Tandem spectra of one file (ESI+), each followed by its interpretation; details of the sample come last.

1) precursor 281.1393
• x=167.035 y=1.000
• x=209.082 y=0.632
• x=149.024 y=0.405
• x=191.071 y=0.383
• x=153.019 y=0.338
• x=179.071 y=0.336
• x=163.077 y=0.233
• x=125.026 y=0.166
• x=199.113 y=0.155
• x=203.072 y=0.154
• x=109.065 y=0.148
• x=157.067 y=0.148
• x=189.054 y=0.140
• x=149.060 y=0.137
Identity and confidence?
C15H21O5+; most likely C15H20O5 as [M+H]+. No structure assigned. (p = 0.92). tR 5.7 min.
Possible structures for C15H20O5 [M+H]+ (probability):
  C=C(C)C(O)Cc1c(O)cc(O)c(C(=O)C(C)C)c1O: 0.07
  CC(=CCc1c(O)cc(O)c(C(=O)C(C)C)c1O)CO: 0.04
  other: 0.89

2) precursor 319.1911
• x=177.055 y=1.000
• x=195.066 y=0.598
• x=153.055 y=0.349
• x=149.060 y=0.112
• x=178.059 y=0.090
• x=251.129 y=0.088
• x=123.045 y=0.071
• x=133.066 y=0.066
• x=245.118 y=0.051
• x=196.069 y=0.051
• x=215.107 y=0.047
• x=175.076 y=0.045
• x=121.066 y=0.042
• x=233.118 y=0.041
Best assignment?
C19H27O4+; most likely C19H26O4 as [M+H]+. No structure assigned. (p = 0.94). tR 5.7 min.

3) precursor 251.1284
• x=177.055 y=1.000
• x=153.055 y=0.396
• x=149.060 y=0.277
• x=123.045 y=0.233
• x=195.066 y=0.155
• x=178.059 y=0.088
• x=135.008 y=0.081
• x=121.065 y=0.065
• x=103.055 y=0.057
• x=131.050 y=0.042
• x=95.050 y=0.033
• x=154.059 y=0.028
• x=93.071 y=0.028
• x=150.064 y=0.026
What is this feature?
C14H19O4+; most likely C14H18O4 as [M+H]+. No structure assigned. (p = 0.97). tR 5.7 min.

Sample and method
Source given for the study: food fermentation metagenome
Acquired on: maXis
Preparation in this study: Standard ethanol extraction; C18 reversed-phase UHPLC, Bruker maXis Impact, positive polarity data-dependent LC-MS/MS.
Sample metadata: extract: ethanol; method: maXis Impact, C18 RP-UHPLC, positive mode LC-MS/MS; food description: Styrian Golding hops pellet; dose: 10 uL injection; material: Grain_mixtures_zoo_foods_other_plant
Dataset: GFOP - Food - Plate4 fermented
MassIVE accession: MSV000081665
